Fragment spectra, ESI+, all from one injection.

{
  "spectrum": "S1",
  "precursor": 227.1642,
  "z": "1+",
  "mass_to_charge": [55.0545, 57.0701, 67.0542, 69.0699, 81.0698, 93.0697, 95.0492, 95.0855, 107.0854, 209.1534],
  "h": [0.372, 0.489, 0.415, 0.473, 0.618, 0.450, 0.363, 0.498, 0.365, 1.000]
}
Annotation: Level 3: related to FA 18:3;O, with -C5H8 (-68.0626 Da). Formula C13H22O3, [M+H]+. The scaffold is a hypothesis. It comes off at 5.9 min.
Peak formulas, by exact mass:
- 209.1534 C13H21O2+
- 107.0854 C8H11+
- 95.0855 C7H11+
- 95.0492 C6H7O+
- 93.0697 C7H9+
- 81.0698 C6H9+
- 69.0699 C5H9+
- 67.0542 C5H7+
- 57.0701 C4H9+
- 55.0545 C4H7+

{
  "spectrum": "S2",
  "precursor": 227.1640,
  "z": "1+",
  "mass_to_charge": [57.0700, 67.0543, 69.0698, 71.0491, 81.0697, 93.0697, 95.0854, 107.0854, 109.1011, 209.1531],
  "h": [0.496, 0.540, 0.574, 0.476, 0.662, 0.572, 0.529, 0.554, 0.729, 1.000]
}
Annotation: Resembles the [M+H]+ spectrum of FA 18:3;O (m/z 295.2268); the precursor differs by -C5H8. Formula C13H22O3, [M+H]+. The scaffold is a hypothesis. It comes off at 6.0 min.
Peak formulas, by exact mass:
- 209.1531 C13H21O2+
- 109.1011 C8H13+
- 107.0854 C8H11+
- 95.0854 C7H11+
- 93.0697 C7H9+
- 81.0697 C6H9+
- 71.0491 C4H7O+
- 69.0698 C5H9+
- 67.0543 C5H7+
- 57.0700 C4H9+

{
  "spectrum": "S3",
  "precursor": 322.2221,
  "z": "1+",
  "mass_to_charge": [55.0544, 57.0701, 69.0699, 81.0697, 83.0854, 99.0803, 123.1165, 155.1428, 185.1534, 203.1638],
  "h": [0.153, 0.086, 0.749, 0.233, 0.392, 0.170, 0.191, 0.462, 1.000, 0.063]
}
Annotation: Likely formula C15H28O6 ([M+NH4]+, ion C15H32NO6+). It comes off at 5.9 min.
Peak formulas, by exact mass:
- 203.1638 C11H23O3+
- 185.1534 C11H21O2+
- 155.1428 C10H19O+
- 123.1165 C9H15+
- 99.0803 C6H11O+
- 83.0854 C6H11+
- 81.0697 C6H9+
- 69.0699 C5H9+
- 57.0701 C4H9+
- 55.0544 C4H7+
Chance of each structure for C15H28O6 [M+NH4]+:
- 9-(acetyloxymethoxy)nonoxymethyl acetate, CC(=O)OCOCCCCCCCCCOCOC(C)=O, p=0.16
- other, p=0.84

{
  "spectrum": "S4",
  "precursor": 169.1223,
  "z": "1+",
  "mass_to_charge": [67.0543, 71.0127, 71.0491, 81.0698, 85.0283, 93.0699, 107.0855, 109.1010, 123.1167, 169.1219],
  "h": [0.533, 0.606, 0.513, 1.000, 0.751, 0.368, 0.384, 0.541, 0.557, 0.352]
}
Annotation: Ion formula C10H17O2+; adduct and structure open. It comes off at 5.9 min.
Peak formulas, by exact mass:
- 169.1219 precursor
- 123.1167 C9H15+
- 109.1010 C8H13+
- 107.0855 C8H11+
- 93.0699 C7H9+
- 85.0283 C4H5O2+
- 81.0698 C6H9+
- 71.0491 C4H7O+
- 71.0127 C3H3O2+
- 67.0543 C5H7+

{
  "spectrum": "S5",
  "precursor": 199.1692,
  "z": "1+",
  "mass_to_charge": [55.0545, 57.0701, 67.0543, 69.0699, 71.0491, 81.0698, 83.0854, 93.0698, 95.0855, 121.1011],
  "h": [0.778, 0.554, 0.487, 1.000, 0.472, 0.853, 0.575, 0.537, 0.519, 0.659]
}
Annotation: Ion formula C12H23O2+; adduct and structure open. It comes off at 5.8 min.
Peak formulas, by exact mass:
- 121.1011 C9H13+
- 95.0855 C7H11+
- 93.0698 C7H9+
- 83.0854 C6H11+
- 81.0698 C6H9+
- 71.0491 C4H7O+
- 69.0699 C5H9+
- 67.0543 C5H7+
- 57.0701 C4H9+
- 55.0545 C4H7+

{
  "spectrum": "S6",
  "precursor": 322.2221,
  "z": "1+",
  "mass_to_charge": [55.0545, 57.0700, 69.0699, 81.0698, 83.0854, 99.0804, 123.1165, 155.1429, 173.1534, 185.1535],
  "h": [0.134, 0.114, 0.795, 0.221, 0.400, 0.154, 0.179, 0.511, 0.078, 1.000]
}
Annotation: Likely formula C15H28O6 ([M+NH4]+, ion C15H32NO6+). It comes off at 5.8 min.
Peak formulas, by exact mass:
- 185.1535 C11H21O2+
- 173.1534 C10H21O2+
- 155.1429 C10H19O+
- 123.1165 C9H15+
- 99.0804 C6H11O+
- 83.0854 C6H11+
- 81.0698 C6H9+
- 69.0699 C5H9+
- 57.0700 C4H9+
- 55.0545 C4H7+
Chance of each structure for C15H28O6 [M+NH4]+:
- 9-(acetyloxymethoxy)nonoxymethyl acetate, CC(=O)OCOCCCCCCCCCOCOC(C)=O, p=0.16
- other, p=0.84

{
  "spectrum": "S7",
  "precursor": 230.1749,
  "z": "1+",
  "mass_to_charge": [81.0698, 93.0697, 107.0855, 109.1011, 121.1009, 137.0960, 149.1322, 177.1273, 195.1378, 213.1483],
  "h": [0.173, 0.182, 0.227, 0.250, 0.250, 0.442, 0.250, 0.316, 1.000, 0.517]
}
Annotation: Ion formula C12H24NO3+; adduct and structure open. Likely class: Lactones. It comes off at 5.9 min.
Peak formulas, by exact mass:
- 213.1483 C12H21O3+
- 195.1378 C12H19O2+
- 177.1273 C12H17O+
- 149.1322 C11H17+
- 137.0960 C9H13O+
- 121.1009 C9H13+
- 109.1011 C8H13+
- 107.0855 C8H11+
- 93.0697 C7H9+
- 81.0698 C6H9+

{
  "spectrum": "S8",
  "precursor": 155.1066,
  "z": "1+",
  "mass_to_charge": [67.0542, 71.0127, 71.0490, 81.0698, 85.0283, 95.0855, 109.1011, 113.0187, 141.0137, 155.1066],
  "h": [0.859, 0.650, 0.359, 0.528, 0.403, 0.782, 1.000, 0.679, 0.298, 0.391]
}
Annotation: Ion formula C9H15O2+; adduct and structure open. It comes off at 5.8 min.
Peak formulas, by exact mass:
- 155.1066 precursor
- 109.1011 C8H13+
- 95.0855 C7H11+
- 85.0283 C4H5O2+
- 81.0698 C6H9+
- 71.0490 C4H7O+
- 71.0127 C3H3O2+
- 67.0542 C5H7+

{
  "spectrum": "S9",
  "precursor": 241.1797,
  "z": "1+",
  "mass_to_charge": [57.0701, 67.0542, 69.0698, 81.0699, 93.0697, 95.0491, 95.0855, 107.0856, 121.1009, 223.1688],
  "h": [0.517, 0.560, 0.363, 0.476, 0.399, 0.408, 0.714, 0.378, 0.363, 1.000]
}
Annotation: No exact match. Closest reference: FA 18:3;O ([M+H]+ 295.2268), shifted by -54.0470 (-C4H6). So [M+H]+ of C14H24O3. The formula is firmer than the structure. It comes off at 5.9 min.
Peak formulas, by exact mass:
- 223.1688 C14H23O2+
- 121.1009 C9H13+
- 107.0856 C8H11+
- 95.0855 C7H11+
- 95.0491 C6H7O+
- 93.0697 C7H9+
- 81.0699 C6H9+
- 69.0698 C5H9+
- 67.0542 C5H7+
- 57.0701 C4H9+

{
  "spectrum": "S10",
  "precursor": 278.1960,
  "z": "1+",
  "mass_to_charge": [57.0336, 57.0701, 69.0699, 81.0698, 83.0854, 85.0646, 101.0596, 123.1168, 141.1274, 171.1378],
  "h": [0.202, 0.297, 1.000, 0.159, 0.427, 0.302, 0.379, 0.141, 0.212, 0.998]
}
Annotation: Likely formula C13H24O5 ([M+NH4]+, ion C13H28NO5+). It comes off at 5.9 min.
Peak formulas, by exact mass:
- 171.1378 C10H19O2+
- 141.1274 C9H17O+
- 123.1168 C9H15+
- 101.0596 C5H9O2+
- 85.0646 C5H9O+
- 83.0854 C6H11+
- 81.0698 C6H9+
- 69.0699 C5H9+
- 57.0701 C4H9+
- 57.0336 C3H5O+

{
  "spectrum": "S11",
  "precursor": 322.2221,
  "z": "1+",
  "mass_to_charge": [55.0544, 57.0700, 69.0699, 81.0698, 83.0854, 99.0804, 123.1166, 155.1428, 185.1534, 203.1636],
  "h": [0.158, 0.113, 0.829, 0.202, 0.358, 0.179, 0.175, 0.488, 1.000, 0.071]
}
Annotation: Likely formula C15H28O6 ([M+NH4]+, ion C15H32NO6+). It comes off at 6.0 min.
Peak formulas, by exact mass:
- 203.1636 C11H23O3+
- 185.1534 C11H21O2+
- 155.1428 C10H19O+
- 123.1166 C9H15+
- 99.0804 C6H11O+
- 83.0854 C6H11+
- 81.0698 C6H9+
- 69.0699 C5H9+
- 57.0700 C4H9+
- 55.0544 C4H7+
Chance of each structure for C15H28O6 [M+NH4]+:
- 9-(acetyloxymethoxy)nonoxymethyl acetate, CC(=O)OCOCCCCCCCCCOCOC(C)=O, p=0.24
- other, p=0.76

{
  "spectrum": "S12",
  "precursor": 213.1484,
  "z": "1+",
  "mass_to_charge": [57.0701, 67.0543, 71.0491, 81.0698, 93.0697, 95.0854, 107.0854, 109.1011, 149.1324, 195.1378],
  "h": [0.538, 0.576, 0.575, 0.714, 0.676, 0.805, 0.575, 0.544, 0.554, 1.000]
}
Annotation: Ion formula C12H21O3+; adduct and structure open. It comes off at 6.0 min.
Peak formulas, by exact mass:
- 195.1378 C12H19O2+
- 149.1324 C11H17+
- 109.1011 C8H13+
- 107.0854 C8H11+
- 95.0854 C7H11+
- 93.0697 C7H9+
- 81.0698 C6H9+
- 71.0491 C4H7O+
- 67.0543 C5H7+
- 57.0701 C4H9+

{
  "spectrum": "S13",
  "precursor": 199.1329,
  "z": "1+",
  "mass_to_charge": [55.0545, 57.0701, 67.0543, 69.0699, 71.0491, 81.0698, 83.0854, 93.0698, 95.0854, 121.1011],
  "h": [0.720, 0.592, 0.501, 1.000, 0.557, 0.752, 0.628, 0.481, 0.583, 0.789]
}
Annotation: Ion formula C11H19O3+; adduct and structure open. It comes off at 5.8 min.
Peak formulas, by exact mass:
- 121.1011 C9H13+
- 95.0854 C7H11+
- 93.0698 C7H9+
- 83.0854 C6H11+
- 81.0698 C6H9+
- 71.0491 C4H7O+
- 69.0699 C5H9+
- 67.0543 C5H7+
- 57.0701 C4H9+
- 55.0545 C4H7+

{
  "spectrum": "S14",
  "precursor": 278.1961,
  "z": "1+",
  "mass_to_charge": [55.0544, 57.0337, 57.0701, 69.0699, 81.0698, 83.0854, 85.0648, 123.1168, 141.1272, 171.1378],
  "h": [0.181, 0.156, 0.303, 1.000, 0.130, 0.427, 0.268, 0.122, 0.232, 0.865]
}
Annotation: Likely formula C13H24O5 ([M+NH4]+, ion C13H28NO5+). It comes off at 5.9 min.
Peak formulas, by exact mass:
- 171.1378 C10H19O2+
- 141.1272 C9H17O+
- 123.1168 C9H15+
- 85.0648 C5H9O+
- 83.0854 C6H11+
- 81.0698 C6H9+
- 69.0699 C5H9+
- 57.0701 C4H9+
- 57.0337 C3H5O+
- 55.0544 C4H7+

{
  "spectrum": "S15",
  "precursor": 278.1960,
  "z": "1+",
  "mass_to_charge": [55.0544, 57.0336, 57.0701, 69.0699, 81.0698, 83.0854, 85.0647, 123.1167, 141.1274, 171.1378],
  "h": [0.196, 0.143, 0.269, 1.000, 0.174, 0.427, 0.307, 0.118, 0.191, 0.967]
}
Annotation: Likely formula C13H24O5 ([M+NH4]+, ion C13H28NO5+). It comes off at 6.0 min.
Peak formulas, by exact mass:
- 171.1378 C10H19O2+
- 141.1274 C9H17O+
- 123.1167 C9H15+
- 85.0647 C5H9O+
- 83.0854 C6H11+
- 81.0698 C6H9+
- 69.0699 C5H9+
- 57.0701 C4H9+
- 57.0336 C3H5O+
- 55.0544 C4H7+

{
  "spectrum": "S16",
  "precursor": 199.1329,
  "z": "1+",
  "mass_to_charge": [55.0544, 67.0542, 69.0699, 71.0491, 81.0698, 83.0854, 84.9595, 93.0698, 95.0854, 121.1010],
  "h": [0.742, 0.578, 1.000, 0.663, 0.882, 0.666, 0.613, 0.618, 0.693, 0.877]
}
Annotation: Ion formula C11H19O3+; adduct and structure open. It comes off at 5.9 min.
Peak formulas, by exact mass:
- 121.1010 C9H13+
- 95.0854 C7H11+
- 93.0698 C7H9+
- 83.0854 C6H11+
- 81.0698 C6H9+
- 71.0491 C4H7O+
- 69.0699 C5H9+
- 67.0542 C5H7+
- 55.0544 C4H7+

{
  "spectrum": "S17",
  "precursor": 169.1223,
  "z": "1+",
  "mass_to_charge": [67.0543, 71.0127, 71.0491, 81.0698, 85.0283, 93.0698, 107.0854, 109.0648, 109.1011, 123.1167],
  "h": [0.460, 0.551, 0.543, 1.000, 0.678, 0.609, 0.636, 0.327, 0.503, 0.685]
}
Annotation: Precursor ion composition C10H17O2+; no structure assigned. It comes off at 5.9 min.
Peak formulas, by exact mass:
- 123.1167 C9H15+
- 109.1011 C8H13+
- 109.0648 C7H9O+
- 107.0854 C8H11+
- 93.0698 C7H9+
- 85.0283 C4H5O2+
- 81.0698 C6H9+
- 71.0491 C4H7O+
- 71.0127 C3H3O2+
- 67.0543 C5H7+

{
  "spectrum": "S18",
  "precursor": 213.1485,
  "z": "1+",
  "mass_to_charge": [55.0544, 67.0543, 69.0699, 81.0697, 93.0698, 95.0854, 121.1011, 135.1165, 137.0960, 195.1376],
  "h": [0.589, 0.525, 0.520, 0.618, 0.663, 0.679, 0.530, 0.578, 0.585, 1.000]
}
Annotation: Ion formula C12H21O3+; adduct and structure open. It comes off at 5.9 min.
Peak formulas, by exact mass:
- 195.1376 C12H19O2+
- 137.0960 C9H13O+
- 135.1165 C10H15+
- 121.1011 C9H13+
- 95.0854 C7H11+
- 93.0698 C7H9+
- 81.0697 C6H9+
- 69.0699 C5H9+
- 67.0543 C5H7+
- 55.0544 C4H7+

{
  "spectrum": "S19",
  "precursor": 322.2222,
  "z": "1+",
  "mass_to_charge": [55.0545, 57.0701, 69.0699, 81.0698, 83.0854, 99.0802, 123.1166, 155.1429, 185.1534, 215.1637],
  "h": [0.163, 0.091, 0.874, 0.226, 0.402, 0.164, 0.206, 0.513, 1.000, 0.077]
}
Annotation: Likely formula C15H28O6 ([M+NH4]+, ion C15H32NO6+). It comes off at 5.9 min.
Peak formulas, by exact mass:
- 215.1637 C12H23O3+
- 185.1534 C11H21O2+
- 155.1429 C10H19O+
- 123.1166 C9H15+
- 99.0802 C6H11O+
- 83.0854 C6H11+
- 81.0698 C6H9+
- 69.0699 C5H9+
- 57.0701 C4H9+
- 55.0545 C4H7+
Chance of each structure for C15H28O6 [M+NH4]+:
- 9-(acetyloxymethoxy)nonoxymethyl acetate, CC(=O)OCOCCCCCCCCCOCOC(C)=O, p=0.16
- other, p=0.84

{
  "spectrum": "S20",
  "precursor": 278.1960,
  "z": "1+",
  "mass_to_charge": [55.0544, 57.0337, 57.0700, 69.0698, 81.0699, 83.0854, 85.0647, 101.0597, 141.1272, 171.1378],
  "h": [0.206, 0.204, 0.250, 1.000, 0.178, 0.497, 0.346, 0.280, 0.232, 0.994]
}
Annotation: Likely formula C13H24O5 ([M+NH4]+, ion C13H28NO5+). It comes off at 5.8 min.
Peak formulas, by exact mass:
- 171.1378 C10H19O2+
- 141.1272 C9H17O+
- 101.0597 C5H9O2+
- 85.0647 C5H9O+
- 83.0854 C6H11+
- 81.0699 C6H9+
- 69.0698 C5H9+
- 57.0700 C4H9+
- 57.0337 C3H5O+
- 55.0544 C4H7+

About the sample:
Instrument: Q Exactive
Run type: blank
Title: BAAT knockout mouse metabolome
